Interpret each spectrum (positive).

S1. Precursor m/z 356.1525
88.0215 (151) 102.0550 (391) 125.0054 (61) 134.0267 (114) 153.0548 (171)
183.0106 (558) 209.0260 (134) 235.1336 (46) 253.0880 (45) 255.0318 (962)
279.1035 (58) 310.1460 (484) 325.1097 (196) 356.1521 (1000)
Ion C17H26NO5S+, likely [M+H]+ of C17H25NO5S; structure open. Class: Carboxylic acids and derivatives. Elutes at 3.5 min.
Annotated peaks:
  m/z 88.0215 C3H6NS+
  m/z 102.0550 C4H8NO2+
  m/z 125.0054 C6H5OS+
  m/z 134.0267 C4H8NO2S+
  m/z 153.0548 C8H9O3+
  m/z 183.0106 C8H7O3S+
  m/z 209.0260 C10H9O3S+
  m/z 235.1336 C14H19O3+
  m/z 253.0880 C13H17O3S+
  m/z 255.0318 C11H11O5S+
  m/z 279.1035 C15H19O3S+ (loss of C2H7NO2)
  m/z 310.1460 C16H24NO3S+ (loss of CH2O2)
  m/z 325.1097 C16H21O5S+ (loss of CH5N)
  m/z 356.1521 C17H26NO5S+ (precursor)

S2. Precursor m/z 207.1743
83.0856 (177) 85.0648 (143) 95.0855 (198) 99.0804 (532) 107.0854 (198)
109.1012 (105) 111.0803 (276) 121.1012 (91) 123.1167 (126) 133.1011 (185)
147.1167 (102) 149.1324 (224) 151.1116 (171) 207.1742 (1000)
Ion C14H23O+, likely [M+H]+ of C14H22O; structure open. Elutes at 3.5 min.
Annotated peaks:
  m/z 83.0856 C6H11+
  m/z 85.0648 C5H9O+
  m/z 95.0855 C7H11+
  m/z 99.0804 C6H11O+
  m/z 107.0854 C8H11+
  m/z 109.1012 C8H13+ (loss of C6H10O)
  m/z 111.0803 C7H11O+ (loss of C7H12)
  m/z 121.1012 C9H13+ (loss of C5H10O)
  m/z 123.1167 C9H15+ (loss of C5H8O)
  m/z 133.1011 C10H13+ (loss of C4H10O)
  m/z 147.1167 C11H15+ (loss of C3H8O)
  m/z 149.1324 C11H17+ (loss of C3H6O)
  m/z 151.1116 C10H15O+ (loss of C4H8)
  m/z 207.1742 C14H23O+ (precursor)

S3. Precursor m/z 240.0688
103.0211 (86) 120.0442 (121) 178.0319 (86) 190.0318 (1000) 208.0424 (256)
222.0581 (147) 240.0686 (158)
Ion C11H14NO3S+, likely [M+H]+ of C11H13NO3S; structure open. Elutes at 3.5 min.
Annotated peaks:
  m/z 103.0211 C4H7OS+
  m/z 120.0442 C7H6NO+
  m/z 178.0319 C9H8NOS+ (loss of C2H6O2)
  m/z 190.0318 C10H8NOS+ (loss of CH6O2)
  m/z 208.0424 C10H10NO2S+ (loss of CH4O)
  m/z 222.0581 C11H12NO2S+ (loss of H2O)
  m/z 240.0686 C11H14NO3S+ (precursor)
Possible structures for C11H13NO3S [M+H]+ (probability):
  9% COC(O)C1CSC(c2ccccc2O)=N1 (in silico)
  4% COCC1(O)CSC(c2ccccc2O)=N1 (in silico)
  3% COC1(CO)CSC(c2ccccc2O)=N1 (in silico)
  3% COC1SC(c2ccccc2O)=NC1CO (in silico)
  81% something else

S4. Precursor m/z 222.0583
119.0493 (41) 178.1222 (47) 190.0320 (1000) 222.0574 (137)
Ion C11H12NO2S+, likely [M+H]+ of C11H11NO2S; structure open. Elutes at 3.5 min.
Annotated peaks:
  m/z 119.0493 C8H7O+
  m/z 190.0320 C10H8NOS+ (loss of CH4O)
  m/z 222.0574 C11H12NO2S+ (precursor)
Possible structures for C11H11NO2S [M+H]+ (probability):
  7% 2-[4-(methoxymethyl)-1,3-thiazol-2-yl]phenol, COCc1csc(-c2ccccc2O)n1
  6% 4-[4-(methoxymethyl)-1,3-thiazol-2-yl]phenol, COCc1csc(-c2ccc(O)cc2)n1
  87% something else

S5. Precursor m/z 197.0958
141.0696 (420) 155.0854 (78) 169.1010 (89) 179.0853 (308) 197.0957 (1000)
Ion C14H13O+, likely [M+H]+ of C14H12O; structure open. Elutes at 3.5 min.
Annotated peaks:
  m/z 141.0696 C11H9+ (loss of C3H4O)
  m/z 155.0854 C12H11+ (loss of C2H2O)
  m/z 169.1010 C13H13+ (loss of CO)
  m/z 179.0853 C14H11+ (loss of H2O)
  m/z 197.0957 C14H13O+ (precursor)
Possible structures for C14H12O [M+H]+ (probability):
  12% 1-Keto-1,2,3,4-tetrahydrophenanthrene, O=C1CCCc2c1ccc1ccccc21
  6% 2,3-dihydro-1H-phenanthren-4-one, O=C1CCCc2ccc3ccccc3c21
  82% something else

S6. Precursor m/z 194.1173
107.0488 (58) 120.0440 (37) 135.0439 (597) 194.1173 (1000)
Composition C11H16NO2+; not identified further. Elutes at 3.6 min.
Annotated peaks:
  m/z 107.0488 C7H7O+ (loss of C4H9NO)
  m/z 120.0440 C7H6NO+ (loss of C4H10O)
  m/z 135.0439 C8H7O2+ (loss of C3H9N)
  m/z 194.1173 C11H16NO2+ (precursor)

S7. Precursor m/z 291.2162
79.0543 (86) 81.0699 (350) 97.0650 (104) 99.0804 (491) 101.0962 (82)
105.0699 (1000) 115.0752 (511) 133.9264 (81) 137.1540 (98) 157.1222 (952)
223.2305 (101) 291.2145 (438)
Ion C15H31O5+, likely [M+H]+ of C15H30O5; structure open. Elutes at 3.7 min.
Annotated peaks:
  m/z 79.0543 C6H7+
  m/z 81.0699 C6H9+
  m/z 97.0650 C6H9O+
  m/z 99.0804 C6H11O+
  m/z 101.0962 C6H13O+
  m/z 105.0699 C8H9+
  m/z 115.0752 C6H11O2+
  m/z 157.1222 C9H17O2+
  m/z 291.2145 C15H31O5+ (precursor)
Possible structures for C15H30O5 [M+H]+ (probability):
  30% C=CCOCC(C)OCC(C)OCC(C)OCC(C)O
  24% C=CCOCC(CC)(CO)COCC(CC)(CO)CO
  46% something else

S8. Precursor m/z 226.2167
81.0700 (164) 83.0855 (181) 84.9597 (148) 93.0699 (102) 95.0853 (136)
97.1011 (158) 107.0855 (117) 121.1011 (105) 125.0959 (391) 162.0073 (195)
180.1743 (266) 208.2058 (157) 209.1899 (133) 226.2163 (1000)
Composition C14H28NO+; not identified further. Elutes at 3.7 min.
Annotated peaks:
  m/z 81.0700 C6H9+
  m/z 83.0855 C6H11+
  m/z 93.0699 C7H9+
  m/z 95.0853 C7H11+
  m/z 97.1011 C7H13+
  m/z 107.0855 C8H11+
  m/z 121.1011 C9H13+
  m/z 125.0959 C8H13O+
  m/z 180.1743 C12H22N+ (loss of C2H6O)
  m/z 208.2058 C14H26N+ (loss of H2O)
  m/z 209.1899 C14H25O+ (loss of NH3)
  m/z 226.2163 C14H28NO+ (precursor)

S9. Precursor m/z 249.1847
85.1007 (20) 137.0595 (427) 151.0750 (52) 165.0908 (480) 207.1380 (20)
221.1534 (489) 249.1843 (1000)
Composition C16H25O2+; not identified further. Elutes at 3.7 min.
Annotated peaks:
  m/z 85.1007 C6H13+
  m/z 137.0595 C8H9O2+
  m/z 151.0750 C9H11O2+ (loss of C7H14)
  m/z 165.0908 C10H13O2+ (loss of C6H12)
  m/z 207.1380 C13H19O2+ (loss of C3H6)
  m/z 221.1534 C14H21O2+ (loss of C2H4)
  m/z 249.1843 C16H25O2+ (precursor)

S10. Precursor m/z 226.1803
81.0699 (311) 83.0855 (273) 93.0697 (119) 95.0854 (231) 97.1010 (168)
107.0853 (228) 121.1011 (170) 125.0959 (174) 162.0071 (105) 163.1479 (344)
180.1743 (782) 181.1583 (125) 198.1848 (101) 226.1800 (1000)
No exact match. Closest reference: Brassylic acid, O=C(O)CCCCCCCCCCCC(=O)O ([M+H-H2O]+ 227.1642), shifted by -0.9840 (+HN -O). 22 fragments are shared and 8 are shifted. Ion formula C13H24NO2+. The scaffold is a hypothesis. Elutes at 3.7 min.
Annotated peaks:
  m/z 81.0699 C6H9+
  m/z 83.0855 C6H11+
  m/z 93.0697 C7H9+
  m/z 95.0854 C7H11+
  m/z 97.1010 C7H13+
  m/z 107.0853 C8H11+
  m/z 121.1011 C9H13+
  m/z 125.0959 C8H13O+
  m/z 163.1479 C12H19+ (loss of CH5NO2)
  m/z 180.1743 C12H22N+ (loss of CH2O2)
  m/z 181.1583 C12H21O+ (loss of CH3NO)
  m/z 226.1800 C13H24NO2+ (precursor)

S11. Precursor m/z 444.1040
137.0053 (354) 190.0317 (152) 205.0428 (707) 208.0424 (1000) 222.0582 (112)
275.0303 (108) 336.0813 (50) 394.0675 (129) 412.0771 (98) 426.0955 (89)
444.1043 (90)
Ion C21H22N3O4S2+, likely [M+H]+ of C21H21N3O4S2; structure open. Elutes at 3.7 min.
Annotated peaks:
  m/z 137.0053 C7H5OS+
  m/z 190.0317 C10H8NOS+
  m/z 205.0428 C10H9N2OS+
  m/z 208.0424 C10H10NO2S+
  m/z 222.0582 C11H12NO2S+
  m/z 275.0303 C13H11N2OS2+
  m/z 394.0675 C20H16N3O2S2+ (loss of CH6O2)
  m/z 412.0771 C20H18N3O3S2+ (loss of CH4O)
  m/z 426.0955 C21H20N3O3S2+ (loss of H2O)
  m/z 444.1043 C21H22N3O4S2+ (precursor)

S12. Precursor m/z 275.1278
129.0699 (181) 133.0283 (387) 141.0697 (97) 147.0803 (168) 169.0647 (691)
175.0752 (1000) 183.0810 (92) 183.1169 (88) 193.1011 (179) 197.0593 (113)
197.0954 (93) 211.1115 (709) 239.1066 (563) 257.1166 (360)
Composition C16H19O4+; not identified further. Elutes at 3.7 min.
Annotated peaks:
  m/z 129.0699 C10H9+
  m/z 133.0283 C8H5O2+
  m/z 141.0697 C11H9+
  m/z 147.0803 C10H11O+
  m/z 169.0647 C12H9O+
  m/z 175.0752 C11H11O2+
  m/z 183.0810 C13H11O+ (loss of C3H8O3)
  m/z 183.1169 C14H15+ (loss of C2H4O4)
  m/z 193.1011 C15H13+ (loss of CH6O4)
  m/z 197.0593 C13H9O2+ (loss of C3H10O2)
  m/z 197.0954 C14H13O+ (loss of C2H6O3)
  m/z 211.1115 C15H15O+ (loss of CH2O2 + H2O)
  m/z 239.1066 C16H15O2+ (loss of 2 H2O)
  m/z 257.1166 C16H17O3+ (loss of H2O)

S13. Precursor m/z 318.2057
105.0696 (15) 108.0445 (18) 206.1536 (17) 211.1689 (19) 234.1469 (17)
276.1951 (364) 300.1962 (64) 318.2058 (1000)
Composition C19H28NO3+; not identified further. Elutes at 3.8 min.
Annotated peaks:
  m/z 105.0696 C8H9+
  m/z 108.0445 C6H6NO+
  m/z 206.1536 C13H20NO+
  m/z 211.1689 C13H23O2+
  m/z 276.1951 C17H26NO2+ (loss of C2H2O)
  m/z 300.1962 C19H26NO2+ (loss of H2O)
  m/z 318.2058 C19H28NO3+ (precursor)

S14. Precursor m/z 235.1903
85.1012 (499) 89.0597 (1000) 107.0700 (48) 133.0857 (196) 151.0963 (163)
Ion C12H27O4+, likely [M+H]+ of C12H26O4; structure open. Class: Organooxygen compounds. Elutes at 3.8 min.
Annotated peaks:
  m/z 85.1012 C6H13+
  m/z 89.0597 C4H9O2+
  m/z 107.0700 C4H11O3+
  m/z 133.0857 C6H13O3+
  m/z 151.0963 C6H15O4+ (loss of C6H12)
Possible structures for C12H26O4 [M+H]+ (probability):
  55% 2-[2-(2-hexoxyethoxy)ethoxy]ethanol, CCCCCCOCCOCCOCCO
  11% 2-[2-[2-(4-methylpentoxy)ethoxy]ethoxy]ethanol, CC(C)CCCOCCOCCOCCO
  3% CCC(C)CCOCCOCCOCCO (in silico)
  31% something else

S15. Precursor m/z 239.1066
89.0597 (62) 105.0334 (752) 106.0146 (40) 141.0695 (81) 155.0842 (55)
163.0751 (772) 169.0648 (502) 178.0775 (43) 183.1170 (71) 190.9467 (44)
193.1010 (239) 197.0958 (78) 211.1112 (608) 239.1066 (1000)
Composition C16H15O2+; not identified further. Elutes at 3.8 min.
Annotated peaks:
  m/z 105.0334 C7H5O+
  m/z 141.0695 C11H9+ (loss of C5H6O2)
  m/z 163.0751 C10H11O2+ (loss of C6H4)
  m/z 169.0648 C12H9O+ (loss of C4H6O)
  m/z 183.1170 C14H15+ (loss of C2O2)
  m/z 193.1010 C15H13+ (loss of CH2O2)
  m/z 197.0958 C14H13O+ (loss of C2H2O)
  m/z 211.1112 C15H15O+ (loss of CO)
  m/z 239.1066 C16H15O2+ (precursor)

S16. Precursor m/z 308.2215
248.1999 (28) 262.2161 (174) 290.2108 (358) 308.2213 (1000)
Ion C18H30NO3+, likely [M+H]+ of C18H29NO3; structure open. Elutes at 3.8 min.
Annotated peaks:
  m/z 248.1999 C16H26NO+ (loss of C2H4O2)
  m/z 262.2161 C17H28NO+ (loss of CH2O2)
  m/z 290.2108 C18H28NO2+ (loss of H2O)
  m/z 308.2213 C18H30NO3+ (precursor)
Possible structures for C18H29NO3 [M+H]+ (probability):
  21% O=C(O)CC1(CN2CC3(CCCCC3)CC2=O)CCCCC1
  79% something else

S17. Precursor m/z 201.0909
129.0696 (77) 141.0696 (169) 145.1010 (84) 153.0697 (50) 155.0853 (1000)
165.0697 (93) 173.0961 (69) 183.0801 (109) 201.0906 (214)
Composition C13H13O2+; not identified further. Elutes at 3.8 min.
Annotated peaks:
  m/z 129.0696 C10H9+ (loss of C3H4O2)
  m/z 141.0696 C11H9+ (loss of C2H4O2)
  m/z 145.1010 C11H13+ (loss of C2O2)
  m/z 153.0697 C12H9+ (loss of CH4O2)
  m/z 155.0853 C12H11+ (loss of CH2O2)
  m/z 165.0697 C13H9+ (loss of 2 H2O)
  m/z 173.0961 C12H13O+ (loss of CO)
  m/z 183.0801 C13H11O+ (loss of H2O)
  m/z 201.0906 C13H13O2+ (precursor)

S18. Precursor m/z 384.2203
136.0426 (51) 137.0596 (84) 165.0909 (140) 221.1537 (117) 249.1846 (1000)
C20H34NO4S+ fits the precursor and fragments; [M+H]+ of C20H33NO4S. Structure not assigned. Elutes at 3.8 min.
Annotated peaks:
  m/z 136.0426 C4H10NO2S+
  m/z 137.0596 C8H9O2+
  m/z 165.0909 C10H13O2+
  m/z 221.1537 C14H21O2+
  m/z 249.1846 C16H25O2+

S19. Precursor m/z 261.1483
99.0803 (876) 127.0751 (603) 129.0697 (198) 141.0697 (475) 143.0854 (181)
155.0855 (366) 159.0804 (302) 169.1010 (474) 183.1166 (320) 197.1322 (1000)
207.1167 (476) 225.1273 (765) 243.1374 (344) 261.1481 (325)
Composition C16H21O3+; not identified further. Elutes at 3.8 min.
Annotated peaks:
  m/z 99.0803 C6H11O+
  m/z 127.0751 C7H11O2+
  m/z 129.0697 C10H9+
  m/z 141.0697 C11H9+
  m/z 143.0854 C11H11+
  m/z 155.0855 C12H11+
  m/z 159.0804 C11H11O+
  m/z 169.1010 C13H13+ (loss of C3H8O3)
  m/z 183.1166 C14H15+ (loss of C2H6O3)
  m/z 197.1322 C15H17+ (loss of CH2O2 + H2O)
  m/z 207.1167 C16H15+ (loss of 3 H2O)
  m/z 225.1273 C16H17O+ (loss of 2 H2O)
  m/z 243.1374 C16H19O2+ (loss of H2O)
  m/z 261.1481 C16H21O3+ (precursor)

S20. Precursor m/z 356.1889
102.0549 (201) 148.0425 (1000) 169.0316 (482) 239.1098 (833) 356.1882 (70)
Ion C18H30NO4S+, likely [M+H]+ of C18H29NO4S; structure open. Elutes at 3.8 min.
Annotated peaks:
  m/z 102.0549 C4H8NO2+
  m/z 148.0425 C5H10NO2S+
  m/z 169.0316 C8H9O2S+
  m/z 239.1098 C13H19O2S+
  m/z 356.1882 C18H30NO4S+ (precursor)
Possible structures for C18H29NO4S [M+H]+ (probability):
  14% tert-butyl N-[6-(4-methylsulfonylphenyl)hexyl]carbamate, CC(C)(C)OC(=O)NCCCCCCc1ccc(S(C)(=O)=O)cc1
  86% something else

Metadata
Source: Pseudomonas
Mass spectrometer: Q Exactive
Preparation in this study: Crude Pseudomonas extract fractionated by SPE (20-100%) and numbered chromatographic fractions; LC-MS/MS on a Q Exactive.
This injection: fraction: 12
Title: Fractions Pseudomonas
Accession: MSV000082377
